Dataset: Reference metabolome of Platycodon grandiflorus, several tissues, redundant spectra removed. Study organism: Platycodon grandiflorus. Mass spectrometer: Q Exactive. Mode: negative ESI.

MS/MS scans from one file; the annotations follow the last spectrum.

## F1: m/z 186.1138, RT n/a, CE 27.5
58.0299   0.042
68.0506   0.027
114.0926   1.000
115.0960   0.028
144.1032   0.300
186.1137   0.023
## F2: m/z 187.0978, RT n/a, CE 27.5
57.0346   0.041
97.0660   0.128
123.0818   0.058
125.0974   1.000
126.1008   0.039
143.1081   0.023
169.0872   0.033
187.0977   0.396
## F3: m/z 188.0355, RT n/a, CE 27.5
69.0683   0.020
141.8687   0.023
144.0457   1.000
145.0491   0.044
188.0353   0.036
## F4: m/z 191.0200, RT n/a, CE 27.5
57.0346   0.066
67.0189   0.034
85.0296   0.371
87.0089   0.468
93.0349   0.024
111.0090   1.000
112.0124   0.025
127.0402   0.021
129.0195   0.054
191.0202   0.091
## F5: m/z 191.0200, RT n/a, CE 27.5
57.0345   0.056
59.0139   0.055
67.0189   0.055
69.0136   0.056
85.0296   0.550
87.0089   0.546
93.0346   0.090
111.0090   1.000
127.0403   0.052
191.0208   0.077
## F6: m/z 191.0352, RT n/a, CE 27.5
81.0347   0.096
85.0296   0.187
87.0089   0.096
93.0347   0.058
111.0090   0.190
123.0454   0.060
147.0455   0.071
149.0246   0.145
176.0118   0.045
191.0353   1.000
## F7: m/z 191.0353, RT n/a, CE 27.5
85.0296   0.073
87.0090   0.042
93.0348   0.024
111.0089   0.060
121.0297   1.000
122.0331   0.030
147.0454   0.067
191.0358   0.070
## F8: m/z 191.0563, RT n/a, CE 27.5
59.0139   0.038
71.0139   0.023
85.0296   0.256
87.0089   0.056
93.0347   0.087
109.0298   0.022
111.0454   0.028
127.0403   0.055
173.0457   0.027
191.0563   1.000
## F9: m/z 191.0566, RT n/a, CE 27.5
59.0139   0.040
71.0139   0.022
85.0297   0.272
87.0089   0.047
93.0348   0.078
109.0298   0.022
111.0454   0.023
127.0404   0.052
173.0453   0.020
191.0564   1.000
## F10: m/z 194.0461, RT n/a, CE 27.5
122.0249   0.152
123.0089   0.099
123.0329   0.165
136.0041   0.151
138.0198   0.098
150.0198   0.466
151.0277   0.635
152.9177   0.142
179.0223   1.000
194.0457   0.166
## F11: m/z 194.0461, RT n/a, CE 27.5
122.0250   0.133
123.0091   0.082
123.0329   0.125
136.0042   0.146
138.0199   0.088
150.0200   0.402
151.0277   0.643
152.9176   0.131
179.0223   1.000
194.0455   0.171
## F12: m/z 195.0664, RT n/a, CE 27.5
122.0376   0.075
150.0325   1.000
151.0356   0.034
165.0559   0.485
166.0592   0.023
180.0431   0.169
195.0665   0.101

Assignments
F1 (186.1138): C9H16NO3-; most likely C9H17NO3 as [M-H]-. No structure assigned. Likely class: Carboxylic acids and derivatives.
Possible structures for C9H17NO3 [M-H]- (probability): 3-[acetyl(butyl)amino]propanoic acid, CCCCN(CCC(=O)O)C(C)=O: 0.49; not listed: 0.51
Fragment ions: m/z 186.1137 precursor; m/z 144.1032 C7H14NO2-; m/z 114.0926 C6H12NO-; m/z 58.0299 C2H4NO-
F2 (187.0978): Neutral formula C9H16O4 ([M-H]-); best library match Azelaic acid, SMILES O=C(O)CCCCCCCC(=O)O. Belongs to Lipids and lipid-like molecules / Fatty Acyls.
Fragment ions: m/z 187.0977 precursor; m/z 169.0872 C9H13O3-; m/z 143.1081 C8H15O2-; m/z 125.0974 C8H13O-; m/z 123.0818 C8H11O-; m/z 97.0660 C6H9O-; m/z 57.0346 C3H5O-
F3 (188.0355): C10H6NO3-; most likely C10H7NO3 as [M-H]-. No structure assigned.
Possible structures for C10H7NO3 [M-H]- (probability): Kynurenic acid, O=C(O)c1cc(=O)c2ccccc2[nH]1: 0.36; 4-oxo-1H-quinoline-3-carboxylic acid, O=C(O)c1cnc2ccccc2c1O: 0.04; not listed: 0.60
Fragment ions: m/z 188.0353 precursor; m/z 144.0457 C9H6NO-
F4 (191.0200): C6H8O7, seen as [M-H]-. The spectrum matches Citric acid, O=C(O)CC(O)(CC(=O)O)C(=O)O (MSI level 2). Stereochemistry is not determined. Belongs to Organic acids and derivatives / Carboxylic acids and derivatives.
Fragment ions: m/z 191.0202 precursor; m/z 129.0195 C5H5O4-; m/z 111.0090 C5H3O3-; m/z 87.0089 C3H3O3-; m/z 85.0296 C4H5O2-; m/z 57.0346 C3H5O-
F5 (191.0200): Level 2: Citric acid | C6H8O7 | [M-H]- | C(O)(CC(=O)O)(CC(=O)O)C(=O)O No standard was run, so an isomer is possible. Compound class: Organic acids and derivatives / Carboxylic acids and derivatives.
Fragment ions: m/z 191.0208 precursor; m/z 111.0090 C5H3O3-; m/z 87.0089 C3H3O3-; m/z 85.0296 C4H5O2-; m/z 67.0189 C4H3O-; m/z 59.0139 C2H3O2- acetate or sugar cross-ring ion; m/z 57.0345 C3H5O-
F6 (191.0352): C10H7O4-; most likely C10H8O4 as [M-H]-. No structure assigned.
Possible structures for C10H8O4 [M-H]- (probability): Noreugenin, Cc1cc(=O)c2c(O)cc(O)cc2o1: 0.12; 5,7-dihydroxy-4-methylcoumarin, Cc1cc(=O)oc2cc(O)cc(O)c12: 0.08; 1H-2-benzopyran-1-one, 6,8-dihydroxy-3-methyl-, Cc1cc2cc(O)cc(O)c2c(=O)o1: 0.04; 5,7-dihydroxy-4-methylisochromen-1-one, Cc1coc(=O)c2cc(O)cc(O)c12: 0.04; 5,7-Dihydroxy-3-methylchromone, Cc1coc2cc(O)cc(O)c2c1=O: 0.03; not listed: 0.69
Fragment ions: m/z 191.0353 precursor; m/z 149.0246 C8H5O3-; m/z 147.0455 C9H7O2-; m/z 111.0090 C5H3O3-; m/z 93.0347 C6H5O-; m/z 87.0089 C3H3O3-
F7 (191.0353): C10H7O4-; most likely C10H8O4 as [M-H]-. No structure assigned.
Fragment ions: m/z 191.0358 precursor; m/z 147.0454 C9H7O2-; m/z 121.0297 C7H5O2-; m/z 111.0089 C5H3O3-; m/z 87.0090 C3H3O3-
F8 (191.0563): Putatively Quinic acid (C7H12O6, [M-H]-): O=C(O)C1(O)CC(O)C(O)C(O)C1. Belongs to Organic oxygen compounds > Organooxygen compounds.
Fragment ions: m/z 191.0563 precursor; m/z 173.0457 C7H9O5-; m/z 127.0403 C6H7O3-; m/z 111.0454 C6H7O2-; m/z 109.0298 C6H5O2-; m/z 93.0347 C6H5O-; m/z 87.0089 C3H3O3-; m/z 85.0296 C4H5O2-; m/z 71.0139 C3H3O2-; m/z 59.0139 C2H3O2- acetate or sugar cross-ring ion
F9 (191.0566): Neutral formula C7H12O6 ([M-H]-); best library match Quinic acid, SMILES O=C(O)C1(O)CC(O)C(O)C(O)C1. Belongs to Organic oxygen compounds > Organooxygen compounds.
Fragment ions: m/z 191.0564 precursor; m/z 173.0453 C7H9O5-; m/z 127.0404 C6H7O3-; m/z 111.0454 C6H7O2-; m/z 109.0298 C6H5O2-; m/z 93.0348 C6H5O-; m/z 87.0089 C3H3O3-; m/z 85.0297 C4H5O2-; m/z 71.0139 C3H3O2-; m/z 59.0139 C2H3O2- acetate or sugar cross-ring ion
F10 (194.0461): C9H8NO4-; most likely C9H9NO4 as [M-H]-. No structure assigned.
Fragment ions: m/z 194.0457 precursor; m/z 179.0223 C8H5NO4-•; m/z 151.0277 C7H5NO3-•; m/z 150.0198 C7H4NO3-; m/z 138.0198 C6H4NO3-; m/z 123.0329 C6H5NO2-•; m/z 122.0249 C6H4NO2-
F11 (194.0461): C9H8NO4-; most likely C9H9NO4 as [M-H]-. No structure assigned.
Fragment ions: m/z 194.0455 precursor; m/z 179.0223 C8H5NO4-•; m/z 151.0277 C7H5NO3-•; m/z 150.0200 C7H4NO3-; m/z 138.0199 C6H4NO3-; m/z 123.0329 C6H5NO2-•; m/z 122.0250 C6H4NO2-
F12 (195.0664): The ion is C10H11O4-.
Fragment ions: m/z 195.0665 precursor; m/z 180.0431 C9H8O4-•; m/z 165.0559 C9H9O3-; m/z 150.0325 C8H6O3-•
